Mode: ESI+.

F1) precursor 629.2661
83.0596:10[C4H7N2+] 110.0703:100[C5H8N3+] 130.0643:10[C9H8N+] 138.0654:5[C6H8N3O+] 159.0906:32[C10H11N2+] 165.0759:13[C7H9N4O+] 169.0748:10[C11H9N2+] 170.0587:8[C11H8NO+] 195.0866:11[C8H11N4O2+] 216.1010:11[C13H14NO2+] 251.1286:7 279.1228:5[C16H15N4O+] 288.1050:5[C12H18NO7+] 288.1374:4 296.1493:52[C16H18N5O+] 299.1008:5[C16H15N2O4+] 306.1188:25[C15H18N2O5+•] 316.1277:14 324.1441:65[C17H18N5O2+] 435.1764:11 453.1855:5[C22H25N6O5+ (C6H12N2O4 lost)] 629.2681:11[C28H37N8O9+ precursor]
ID: Ion C28H37N8O9+, likely [M+H]+ of C28H36N8O9; structure open. RT = 6.3 min.
Chance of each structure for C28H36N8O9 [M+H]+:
CC(NC(=O)C(CO)NC(=O)C(CCC(=O)O)NC(=O)C(Cc1c[nH]c2ccccc12)NC(=O)C(N)Cc1cnc[nH]1)C(=O)O (in silico) (0.18)
not listed (0.82)

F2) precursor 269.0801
57.0694:4 81.0692:4 84.9590:4 95.0847:3 142.0166:10 160.0270:5 223.0744:35[C15H11O2+ (CH2O2 lost)] 241.0849:100[C15H13O3+ (CO lost)] 259.0954:15
ID: Tentative composition C16H13O4+. RT = 6.3 min

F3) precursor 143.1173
55.0175:15[C3H3O+ (C4H12N2 lost)] 55.0539:10[C4H7+ (C3H8N2O lost)] 56.9644:12 69.0330:39[C4H5O+ (C3H10N2 lost)] 70.0646:17[C4H8N+ (C3H7NO lost)] 83.0485:4 97.0277:10 98.0593:74[C5H8NO+ (C2H7N lost)] 115.0533:3 125.0226:11 126.0905:100[C7H12NO+ (NH3 lost)] 128.0612:12
ID: Composition C7H15N2O+; not identified further. RT = 6.3 min

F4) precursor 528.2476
84.0804:41[C5H10N+] 129.1017:100[C6H13N2O+] 136.0751:9[C8H10NO+] 147.1122:4[C6H15N2O2+] 178.0855:4 223.1069:30[C11H15N2O3+] 261.1259:6 278.1524:27 292.1642:4[C15H22N3O3+] 528.2457:9[C23H38N5O7S+ precursor]
ID: Ion C23H38N5O7S+, likely [M+H]+ of C23H37N5O7S; structure open. Class: Polypeptides. RT = 6.3 min.
Chance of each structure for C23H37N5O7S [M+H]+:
CSCCC(NC(=O)C(CCCCN)NC(=O)C(Cc1ccc(O)cc1)NC(=O)C(N)CO)C(=O)O (in silico) (0.17)
not listed (0.83)

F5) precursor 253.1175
55.0541:10[C4H7+ (C8H10N2O4 lost)] 56.9644:11 57.0330:5[C3H5O+ (C9H12N2O3 lost)] 57.0694:12[C4H9+ (C8H8N2O4 lost)] 60.0439:73[C2H6NO+ (C10H11NO3 lost)] 67.0537:11[C5H7+ (C7H10N2O4 lost)] 69.0694:11[C5H9+ (C7H8N2O4 lost)] 71.0487:5[C4H7O+ (C8H10N2O3 lost)] 71.0853:7[C5H11+ (C7H6N2O4 lost)] 81.0693:15[C6H9+ (C6H8N2O4 lost)] 83.0489:6[C5H7O+ (C7H10N2O3 lost)] 83.0850:5[C6H11+ (C6H6N2O4 lost)] 84.9590:18 93.0693:6[C7H9+ (C5H8N2O4 lost)] 95.0849:18[C7H11+ (C5H6N2O4 lost)] 107.0481:4[C7H7O+ (C5H10N2O3 lost)] 109.1005:7[C8H13+ (C4H4N2O4 lost)] 120.0800:100[C8H10N+ (C4H7NO4 lost)] 129.0210:4 163.0802:6 166.0854:40[C9H12NO2+ (C3H5NO2 lost)] 207.1128:6 221.0339:4 239.0943:5
ID: [M+H]+ of C12H16N2O4: Ser-phe, NC(CO)C(=O)NC(Cc1ccccc1)C(=O)O, or an isomer much like it. RT = 6.3 min.
Chance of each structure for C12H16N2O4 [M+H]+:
Ser-phe, NC(CO)C(=O)NC(Cc1ccccc1)C(=O)O (0.92)
not listed (0.08)

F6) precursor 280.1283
70.0282:9 87.0546:50[C3H7N2O+ (C10H11NO3 lost)] 91.0535:45[C7H7+ benzyl/tropylium] 98.0228:3[C4H4NO2+ (C9H14N2O2 lost)] 103.0536:11[C8H7+ (C5H11N3O4 lost)] 107.0484:7[C7H7O+ (C6H11N3O3 lost)] 120.0800:59[C8H10N+ phenylalanine immonium] 129.0690:3 130.0643:10[C9H8N+ (C4H10N2O4 lost)] 131.0483:16[C9H7O+ (C4H11N3O3 lost)] 144.0802:3 147.0909:5 149.0587:5[C9H9O2+ (piece *C(Cc1ccccc1)C(=O)O)] 157.0638:8[C11H9O+ (C2H9N3O3 lost)] 166.0854:15[C9H12NO2+ (piece *NC(Cc1ccccc1)C(=O)O)] 172.0749:20[C11H10NO+ (C2H8N2O3 lost)] 175.0856:69[C10H11N2O+ (C3H7NO3 lost)] 182.0590:17[C12H8NO+ (CH10N2O3 lost)] 189.1011:3[C11H13N2O+ (C2H5NO3 lost)] 200.0697:100[C12H10NO2+ (CH8N2O2 lost)] 203.0808:4[C11H11N2O2+ (C2H7NO2 lost)] 217.0959:6[C12H13N2O2+ (CH5NO2 lost)] 221.0911:26[C11H13N2O3+ (piece *C(N)C(=O)NC(Cc1ccccc1)C(=O)O)] 234.1224:4[C12H16N3O2+ (CH2O2 lost)] 245.0921:5 246.0750:25
ID: [M+H]+ of asparaginyl-phenylalanine (C13H17N3O4); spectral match. NC(=O)CC(N)C(=O)NC(Cc1ccccc1)C(=O)O Regioisomers cannot be ruled out by MS2. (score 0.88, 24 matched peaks). RT = 6.3 min

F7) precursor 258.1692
58.0647:100[C3H8N+] 81.0693:16[C6H9+ (C7H15NO4 lost)] 84.0801:4[C5H10N+ (C8H14O4 lost)] 104.1062:8[C5H14NO+ (C8H10O3 lost)] 123.1161:22[C9H15+ (C4H9NO4 lost)] 158.9267:3 258.1691:27[C13H24NO4+ precursor]
ID: Ion C13H24NO4+, likely [M+H]+ of C13H23NO4; structure open. RT = 6.3 min.
Chance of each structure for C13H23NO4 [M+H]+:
4-oxo-4-(2,2,6,6-tetramethylpiperidin-4-yl)oxybutanoic acid, CC1(C)CC(OC(=O)CCC(=O)O)CC(C)(C)N1 (0.39)
COC(=O)CC(=O)OC1CC(C)(C)NC(C)(C)C1 (0.07)
not listed (0.54)

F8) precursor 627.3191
70.0284:9[C3H4NO+] 70.0647:31[C4H8N+] 86.0959:19[C5H12N+] 87.0548:27[C3H7N2O+] 88.0388:5[C3H6NO2+] 95.0599:5[C5H7N2+] 112.0863:16[C5H10N3+] 113.0703:5[C5H9N2O+] 115.0860:5[C5H11N2O+] 116.0699:5[C5H10NO2+] 158.0917:14[C6H12N3O2+] 175.1183:30[C6H15N4O2+] 184.0710:9[C7H10N3O3+] 197.1277:37[C10H17N2O2+] 212.0658:6 225.1226:11[C11H17N2O3+] 230.0764:5 238.0812:6 255.1079:10 272.1342:14 309.1182:5 334.1134:7 339.1652:13[C16H19N8O+] 352.1240:9[C16H20N2O7+•] 369.1503:8 386.1771:5[C16H26N4O7+•] 408.1865:6 627.3176:100[C25H43N10O9+ precursor]
ID: Ion C25H43N10O9+, likely [M+H]+ of C25H42N10O9; structure open. Class: Polypeptides. RT = 6.4 min

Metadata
Species: Homo sapiens
Acquired on: Orbitrap Fusion Lumos
Study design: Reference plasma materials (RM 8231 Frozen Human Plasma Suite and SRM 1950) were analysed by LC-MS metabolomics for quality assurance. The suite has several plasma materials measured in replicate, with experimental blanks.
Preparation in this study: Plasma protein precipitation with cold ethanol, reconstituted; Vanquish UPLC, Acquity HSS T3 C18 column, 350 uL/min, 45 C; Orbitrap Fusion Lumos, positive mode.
Extract: cold ethanol protein precipitation
Method: C18 HSS T3, positive mode
Group: suite 3 material C
Material: plasma (NIST RM 8231 suite)
Dataset: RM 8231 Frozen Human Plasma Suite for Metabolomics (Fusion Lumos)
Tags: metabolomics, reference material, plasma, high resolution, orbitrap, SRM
